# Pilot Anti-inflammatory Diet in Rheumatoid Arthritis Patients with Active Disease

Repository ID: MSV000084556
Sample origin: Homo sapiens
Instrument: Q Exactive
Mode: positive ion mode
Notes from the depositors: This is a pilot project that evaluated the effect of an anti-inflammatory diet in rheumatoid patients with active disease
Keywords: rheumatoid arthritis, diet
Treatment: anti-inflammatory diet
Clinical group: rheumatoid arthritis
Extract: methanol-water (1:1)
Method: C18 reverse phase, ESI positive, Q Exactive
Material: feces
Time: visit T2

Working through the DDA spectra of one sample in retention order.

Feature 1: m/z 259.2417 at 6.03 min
strong: 91.0548 [C7H7+], 95.0863 [C7H11+], 119.0858 [C9H11+], 121.1016 [C9H13+], 133.1014 [C10H13+], 147.1171 [C11H15+], 161.1329 [C12H17+ (C7H14 lost)], 259.2422 [C19H31+ (precursor)]
medium: 67.0550 [C5H7+], 69.0705 [C5H9+], 79.0549 [C6H7+], 81.0706 [C6H9+], 93.0705 [C7H9+], 105.0705 [C8H9+], 107.0856 [C8H11+], 109.1019 [C8H13+], 135.1174 [C10H15+], 149.1322 [C11H17+], 163.1486 [C12H19+ (C7H12 lost)], 175.1484 [C13H19+ (C6H12 lost)], 177.1639 [C13H21+ (C6H10 lost)], 189.1638 [C14H21+ (C5H10 lost)]
weak: 57.0707 [C4H9+], 71.0863 [C5H11+], 83.0860 [C6H11+], 97.1016 [C7H13+], 123.1172 [C9H15+], 129.0184, 159.1166 [C12H15+], 203.1807 [C15H23+ (C4H8 lost)], 217.1949 [C16H25+ (C3H6 lost)], 233.9015, 241.1948
Call: Ion formula C19H31+; adduct and structure open. (p = 0.95)

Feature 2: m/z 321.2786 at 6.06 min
strong: 55.0551 [C4H7+], 67.0550 [C5H7+], 69.0706 [C5H9+], 79.0549 [C6H7+], 81.0342 [C5H5O+], 81.0705 [C6H9+], 83.0862 [C6H11+], 87.0447 [C4H7O2+], 91.0548 [C7H7+], 93.0704 [C7H9+], 95.0861 [C7H11+], 107.0859 [C8H11+], 109.1016 [C8H13+], 113.0601 [C6H9O2+], 121.1015 [C9H13+], 133.1014 [C10H13+], 135.1170 [C10H15+], 321.2777 [C21H37O2+ (precursor)]
medium: 57.0707 [C4H9+], 69.0342 [C4H5O+], 83.0499 [C5H7O+], 95.0497 [C6H7O+], 97.0653 [C6H9O+], 97.1016 [C7H13+], 105.0703 [C8H9+], 119.0858 [C9H11+], 123.1171 [C9H15+], 131.0858 [C10H11+], 137.1327 [C10H17+], 145.1012 [C11H13+], 147.1170 [C11H15+], 149.1326 [C11H17+], 159.1170 [C12H15+], 161.1325 [C12H17+], 163.1483 [C12H19+], 303.2682 [C21H35O+ (H2O lost)]
Call: Ion formula C21H37O2+; adduct and structure open. (p = 1.00)

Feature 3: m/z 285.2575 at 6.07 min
strong: 133.1015 [C10H13+], 285.2576 [C21H33+ (precursor)]
medium: 67.0550 [C5H7+], 81.0705 [C6H9+], 91.0548 [C7H7+], 93.0705 [C7H9+], 95.0862 [C7H11+], 105.0704 [C8H9+], 109.1016 [C8H13+], 119.0857 [C9H11+], 121.1014 [C9H13+], 131.0856 [C10H11+], 135.1171 [C10H15+], 145.1016 [C11H13+], 147.1169 [C11H15+], 159.1173 [C12H15+], 173.1332 [C13H17+], 175.1478 [C13H19+], 187.1483 [C14H19+ (C7H14 lost)], 189.1643 [C14H21+ (C7H12 lost)], 201.1641 [C15H21+ (C6H12 lost)], 203.1802 [C15H23+ (C6H10 lost)]
weak: 57.0707 [C4H9+], 71.0863 [C5H11+], 79.0551 [C6H7+], 83.0863 [C6H11+], 107.0862 [C8H11+], 123.1172 [C9H15+], 124.9618, 149.1323 [C11H17+], 161.1321 [C12H17+], 215.1795 [C16H23+ (C5H10 lost)], 229.1957 [C17H25+ (C4H8 lost)], 233.9020, 257.2271 [C19H29+ (C2H4 lost)], 267.2112
Call: Ion formula C21H33+; adduct and structure open. (p = 1.00)

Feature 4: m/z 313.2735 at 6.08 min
strong: 113.0601 [C6H9O2+], 295.2639 [C19H35O2+ (H2O lost)]
medium: 67.0550 [C5H7+], 69.0706 [C5H9+], 71.0498 [C4H7O+], 81.0706 [C6H9+], 83.0862 [C6H11+], 85.0290 [C4H5O2+], 87.0447 [C4H7O2+], 95.0498 [C6H7O+], 95.0860 [C7H11+], 97.1017 [C7H13+], 121.1013 [C9H13+], 237.2209 [C16H29O+ (C3H8O2 lost)]
weak: 55.0186 [C3H3O+], 55.0551 [C4H7+], 57.0709 [C4H9+], 69.0343, 71.0862, 79.0549, 93.0704 [C7H9+], 105.0702, 107.0862, 109.1016 [C8H13+], 111.1173, 119.0861, 133.1014, 135.1169
Call: Ion formula C19H37O3+; adduct and structure open. (p = 0.99)

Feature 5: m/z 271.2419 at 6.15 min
strong: 271.2420 [C20H31+ (precursor)]
medium: 81.0705 [C6H9+], 95.0862 [C7H11+], 107.0860 [C8H11+], 109.1017 [C8H13+], 119.0857 [C9H11+], 121.1013 [C9H13+], 123.1171 [C9H15+], 135.1169 [C10H15+], 145.1010 [C11H13+], 147.1165 [C11H15+], 149.1327 [C11H17+], 159.1170 [C12H15+], 161.1325 [C12H17+], 163.1482 [C12H19+], 173.1322 [C13H17+ (C7H14 lost)], 175.1484 [C13H19+ (C7H12 lost)], 187.1481 [C14H19+ (C6H12 lost)], 201.1633 [C15H21+ (C5H10 lost)], 215.1794 [C16H23+ (C4H8 lost)]
weak: 55.0550 [C4H7+], 59.0291, 67.0547 [C5H7+], 69.0705 [C5H9+], 73.0656, 79.0830, 83.0863 [C6H11+], 84.9881, 93.0702 [C7H9+], 105.0701 [C8H9+], 133.1013 [C10H13+], 171.1459, 177.1646 [C13H21+ (C7H10 lost)], 189.1638 [C14H21+ (C6H10 lost)], 199.0960, 229.1947 [C17H25+ (C3H6 lost)]
Call: Ion formula C20H31+; adduct and structure open. (p = 1.00)

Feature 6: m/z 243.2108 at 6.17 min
strong: 243.2108 [C18H27+ (precursor)]
medium: 81.0704 [C6H9+], 95.0860 [C7H11+], 105.0703 [C8H9+], 109.1014 [C8H13+], 121.1014 [C9H13+], 131.0856 [C10H11+], 133.1010 [C10H13+], 135.1168 [C10H15+], 145.1015 [C11H13+ (C7H14 lost)], 147.1170 [C11H15+ (C7H12 lost)], 149.1326 [C11H17+ (C7H10 lost)], 159.1169 [C12H15+ (C6H12 lost)], 161.1324 [C12H17+ (C6H10 lost)], 173.1327 [C13H17+ (C5H10 lost)], 187.1482 [C14H19+ (C4H8 lost)], 201.1643 [C15H21+ (C3H6 lost)]
weak: 67.0549 [C5H7+], 69.0706 [C5H9+], 79.0548 [C6H7+], 91.0548 [C7H7+], 93.0704 [C7H9+], 107.0863 [C8H11+], 116.9722, 117.0700 [C9H9+], 119.0854 [C9H11+], 133.9750, 215.1800 [C16H23+ (C2H4 lost)], 220.9815, 233.9000
Call: Ion formula C18H27+; adduct and structure open. (p = 1.00)

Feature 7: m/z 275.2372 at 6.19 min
strong: 81.0342 [C5H5O+], 95.0497 [C6H7O+], 275.2371 [C19H31O+ (precursor)]
medium: 67.0550 [C5H7+], 69.0707 [C5H9+], 79.0548 [C6H7+], 81.0705 [C6H9+], 83.0862 [C6H11+], 93.0704 [C7H9+], 95.0859 [C7H11+], 107.0497 [C7H7O+], 109.1018 [C8H13+], 121.1016 [C9H13+], 193.1589 [C13H21O+ (C6H10 lost)]
weak: 55.0550 [C4H7+], 69.0343 [C4H5O+], 91.0547 [C7H7+], 97.1018, 105.0704 [C8H9+], 107.0861, 109.0653, 119.0859 [C9H11+], 121.0652, 131.0857, 133.1016, 135.0804, 135.1171, 145.1012, 149.1323, 159.1170, 163.1120, 173.1332, 257.2268
Call: Ion formula C19H31O+; adduct and structure open. (p = 0.99)

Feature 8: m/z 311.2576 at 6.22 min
strong: 67.0550 [C5H7+], 69.0706 [C5H9+], 81.0705 [C6H9+], 83.0861 [C6H11+], 95.0861 [C7H11+], 109.1017 [C8H13+], 121.1014 [C9H13+], 135.1168 [C10H15+]
medium: 55.0551 [C4H7+], 57.0707 [C4H9+], 71.0862 [C5H11+], 79.0550 [C6H7+], 93.0704 [C7H9+], 97.0653 [C6H9O+], 97.1016 [C7H13+], 107.0860 [C8H11+], 123.1170 [C9H15+], 137.1324 [C10H17+], 308.9472, 311.2562 [C19H35O3+ (precursor)]
weak: 60.0707, 71.0499, 75.9123, 95.9863, 111.1182, 147.0444, 191.1803 [C14H23+], 251.2377, 291.3207
Call: Ion formula C19H35O3+; adduct and structure open. Class: Fatty Acyls. (p = 1.00)

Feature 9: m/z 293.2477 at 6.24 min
strong: 67.0550 [C5H7+], 81.0705 [C6H9+], 95.0498 [C6H7O+], 95.0861 [C7H11+], 113.0601 [C6H9O2+], 293.2473 [C19H33O2+ (precursor)]
medium: 55.0551 [C4H7+], 57.0707 [C4H9+], 69.0706 [C5H9+], 79.0548 [C6H7+], 83.0862 [C6H11+], 87.0447 [C4H7O2+], 93.0705 [C7H9+], 97.1018 [C7H13+], 107.0859 [C8H11+], 109.1016 [C8H13+], 121.1014 [C9H13+], 123.1170 [C9H15+], 135.1172 [C10H15+], 149.1326 [C11H17+], 275.2736
weak: 55.0186 [C3H3O+], 71.0498, 71.0861, 85.0291, 91.0550, 97.0654, 111.1173, 119.0864, 137.1324, 147.1180, 151.1123, 163.1475, 191.1796
Call: Ion formula C19H33O2+; adduct and structure open. (p = 1.00).
Possible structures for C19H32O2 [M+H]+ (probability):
0.08 1-hydroxynonadeca-2,5,10-trien-4-one, CCCCCCCCC=CCCCC=CC(=O)C=CCO
0.92 other

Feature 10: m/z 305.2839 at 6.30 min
strong: 67.0550 [C5H7+], 69.0706 [C5H9+], 81.0342 [C5H5O+], 81.0705 [C6H9+], 83.0862 [C6H11+], 93.0704 [C7H9+], 95.0861 [C7H11+], 107.0858 [C8H11+], 109.1016 [C8H13+], 119.0860 [C9H11+], 121.1016 [C9H13+], 133.1012 [C10H13+], 135.1171 [C10H15+], 287.2735 [C21H35+ (H2O lost)], 305.2851 [C21H37O+ (precursor)]
medium: 55.0552 [C4H7+], 57.0708 [C4H9+], 69.0344 [C4H5O+], 71.0499 [C4H7O+], 71.0863 [C5H11+], 79.0550 [C6H7+], 91.0549 [C7H7+], 95.0496 [C6H7O+], 97.0657 [C6H9O+], 97.1017 [C7H13+], 105.0703 [C8H9+], 123.0813 [C8H11O+], 123.1170 [C9H15+], 137.0964 [C9H13O+], 137.1332 [C10H17+], 147.1167 [C11H15+], 149.1324 [C11H17+], 161.1335 [C12H17+], 163.1486 [C12H19+], 175.1489 [C13H19+], 191.1800 [C14H23+]
Call: Ion formula C21H37O+; adduct and structure open. (p = 1.00)

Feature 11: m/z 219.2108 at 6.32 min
strong: 81.0705 [C6H9+], 93.0704 [C7H9+], 95.0860 [C7H11+], 107.0860 [C8H11+], 121.1014 [C9H13+ (C7H14 lost)], 135.1170 [C10H15+ (C6H12 lost)], 149.1326 [C11H17+ (C5H10 lost)], 163.1483 [C12H19+ (C4H8 lost)], 219.2109 [C16H27+ (precursor)]
medium: 67.0550 [C5H7+], 69.0706 [C5H9+], 79.0549 [C6H7+], 83.0862 [C6H11+], 109.1016 [C8H13+], 123.1172 [C9H15+ (C7H12 lost)], 137.1326 [C10H17+ (C6H10 lost)], 159.1168, 177.1636 [C13H21+ (C3H6 lost)]
weak: 55.0551 [C4H7+], 57.0707 [C4H9+], 71.0861, 91.0548 [C7H7+], 97.1016 [C7H13+], 105.0703, 117.0699, 119.0857, 151.1482 [C11H19+ (C5H8 lost)], 157.1011, 183.1165, 191.1792, 201.1276
Call: Ion formula C16H27+; adduct and structure open. (p = 1.00)

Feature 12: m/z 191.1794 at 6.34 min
strong: 95.0861 [C7H11+ (C7H12 lost)], 107.0860 [C8H11+ (C6H12 lost)], 109.1016 [C8H13+ (C6H10 lost)], 121.1015 [C9H13+ (C5H10 lost)], 135.1170 [C10H15+ (C4H8 lost)], 191.1795 [C14H23+ (precursor)]
medium: 69.0706 [C5H9+], 81.0705 [C6H9+], 83.0862 [C6H11+], 93.0704 [C7H9+ (C7H14 lost)], 97.1016 [C7H13+ (C7H10 lost)], 149.1326 [C11H17+ (C3H6 lost)]
weak: 55.0551 [C4H7+], 57.0706 [C4H9+], 67.0550 [C5H7+], 79.0549 [C6H7+], 91.0547 [C7H7+], 95.0497, 105.0703, 111.1171 [C8H15+ (C6H8 lost)], 123.1171 [C9H15+ (C5H8 lost)], 129.0702, 131.0858, 145.1015, 163.1485 [C12H19+ (C2H4 lost)], 173.0957, 173.1325
Call: Ion formula C14H23+; adduct and structure open. (p = 1.00)

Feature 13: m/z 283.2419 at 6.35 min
strong: 199.1485 [C15H19+ (C6H12 lost)], 283.2422 [C21H31+ (precursor)]
medium: 57.0706 [C4H9+], 81.0705 [C6H9+], 93.0704 [C7H9+], 95.0861 [C7H11+], 109.1016 [C8H13+], 117.0702 [C9H9+], 121.1014 [C9H13+], 129.0701 [C10H9+], 131.0859 [C10H11+], 135.1171 [C10H15+], 143.0856 [C11H11+], 145.1013 [C11H13+], 147.1172 [C11H15+], 157.1015 [C12H13+], 159.1173 [C12H15+], 171.1168 [C13H15+], 185.1327 [C14H17+ (C7H14 lost)], 187.1487 [C14H19+ (C7H12 lost)], 201.1641 [C15H21+ (C6H10 lost)], 213.1635 [C16H21+ (C5H10 lost)], 241.1959 [C18H25+ (C3H6 lost)], 265.1947
weak: 67.0550 [C5H7+], 69.0705 [C5H9+], 83.0862 [C6H11+], 105.0704 [C8H9+], 107.0858 [C8H11+], 119.0859 [C9H11+], 133.1014 [C10H13+], 149.1330 [C11H17+], 173.1324 [C13H17+], 215.1794 [C16H23+ (C5H8 lost)], 223.1485, 227.1796 [C17H23+ (C4H8 lost)]
Call: Ion formula C21H31+; adduct and structure open. (p = 0.99)

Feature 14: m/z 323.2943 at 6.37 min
strong: 55.0551 [C4H7+], 57.0707 [C4H9+], 67.0550 [C5H7+], 69.0706 [C5H9+], 79.0549 [C6H7+], 81.0705 [C6H9+], 83.0862 [C6H11+], 87.0447 [C4H7O2+], 93.0704 [C7H9+], 95.0861 [C7H11+], 97.1017 [C7H13+], 107.0860 [C8H11+], 109.1016 [C8H13+], 113.0601 [C6H9O2+], 119.0859 [C9H11+], 121.1015 [C9H13+], 123.1171 [C9H15+], 133.1014 [C10H13+], 135.1170 [C10H15+], 323.2947 [C21H39O2+ (precursor)]
medium: 69.0342 [C4H5O+], 71.0499 [C4H7O+], 71.0863 [C5H11+], 91.0548 [C7H7+], 97.0652 [C6H9O+], 101.0602 [C5H9O2+], 105.0704 [C8H9+], 111.1172 [C8H15+], 137.1328 [C10H17+], 147.1169 [C11H15+], 149.1325 [C11H17+], 151.1481 [C11H19+], 161.1325 [C12H17+], 175.1479 [C13H19+], 287.2741 [C21H35+ (2 H2O lost)], 305.2838 [C21H37O+ (H2O lost)]
Call: Ion formula C21H39O2+; adduct and structure open. Class: Fatty Acyls. (p = 1.00)

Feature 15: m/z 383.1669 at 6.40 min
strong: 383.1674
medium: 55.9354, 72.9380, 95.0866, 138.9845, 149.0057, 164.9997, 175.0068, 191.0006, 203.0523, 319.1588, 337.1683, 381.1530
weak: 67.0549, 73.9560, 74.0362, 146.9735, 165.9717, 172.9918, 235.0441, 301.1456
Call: Not annotated.

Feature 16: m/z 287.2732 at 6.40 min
strong: 67.0550 [C5H7+], 81.0705 [C6H9+], 95.0861 [C7H11+], 107.0860 [C8H11+], 121.1015 [C9H13+], 133.1013 [C10H13+], 287.2727 [C21H35+ (precursor)]
medium: 69.0705 [C5H9+], 79.0550 [C6H7+], 83.0863 [C6H11+], 91.0547 [C7H7+], 93.0704 [C7H9+], 97.1015 [C7H13+], 105.0702 [C8H9+], 109.1017 [C8H13+], 119.0858 [C9H11+], 123.1167 [C9H15+], 135.1171 [C10H15+], 137.1319 [C10H17+], 147.1166 [C11H15+], 149.1325 [C11H17+], 161.1325 [C12H17+], 163.1481 [C12H19+], 173.1319 [C13H17+], 175.1479 [C13H19+], 177.1636 [C13H21+], 189.1636 [C14H21+ (C7H14 lost)], 191.1791 [C14H23+ (C7H12 lost)], 203.1790 [C15H23+ (C6H12 lost)], 205.1949 [C15H25+ (C6H10 lost)], 227.1181, 269.2259
weak: 55.0549 [C4H7+], 57.0707 [C4H9+], 131.0858 [C10H11+], 145.1012 [C11H13+]
Call: Ion formula C21H35+; adduct and structure open. (p = 0.99)

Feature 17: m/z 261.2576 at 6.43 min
strong: 67.0550 [C5H7+], 79.0549 [C6H7+], 81.0705 [C6H9+], 93.0704 [C7H9+], 95.0860 [C7H11+], 107.0859 [C8H11+], 121.1014 [C9H13+], 135.1170 [C10H15+], 149.1326 [C11H17+], 261.2577 [C19H33+ (precursor)]
medium: 55.0550 [C4H7+], 57.0706 [C4H9+], 69.0707 [C5H9+], 83.0863 [C6H11+], 91.0547 [C7H7+], 97.1015 [C7H13+], 109.1016 [C8H13+], 123.1170 [C9H15+], 163.1483 [C12H19+ (C7H14 lost)], 215.1797
weak: 60.9219, 71.0862 [C5H11+], 85.1020, 95.0497, 137.1329, 145.1006, 151.8578, 157.8069, 177.1634, 179.1798, 184.9014, 205.1953 [C15H25+ (C4H8 lost)], 243.2098
Call: Ion formula C19H33+; adduct and structure open. (p = 1.00)

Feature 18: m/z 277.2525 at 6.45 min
strong: 57.0707 [C4H9+], 67.0550 [C5H7+], 69.0707 [C5H9+], 79.0549 [C6H7+], 81.0342 [C5H5O+], 81.0706 [C6H9+], 83.0861 [C6H11+], 91.0547 [C7H7+], 93.0705 [C7H9+], 95.0861 [C7H11+], 105.0702 [C8H9+], 107.0859 [C8H11+], 119.0859 [C9H11+], 121.1014 [C9H13+], 123.0805 [C8H11O+], 133.1014 [C10H13+], 135.1169 [C10H15+], 137.0961 [C9H13O+], 147.1171 [C11H15+], 259.2424 [C19H31+ (H2O lost)], 277.2527 [C19H33O+ (precursor)]
medium: 55.0550 [C4H7+], 71.0862 [C5H11+], 83.0498 [C5H7O+], 85.1018 [C6H13+], 95.0496 [C6H7O+], 97.0654 [C6H9O+], 97.1017 [C7H13+], 109.0652 [C7H9O+], 109.1018 [C8H13+], 117.0703 [C9H9+], 123.1172 [C9H15+], 149.1328 [C11H17+], 151.1116 [C10H15O+], 161.1331 [C12H17+], 175.1488 [C13H19+]
Call: Ion formula C19H33O+; adduct and structure open. (p = 0.99)
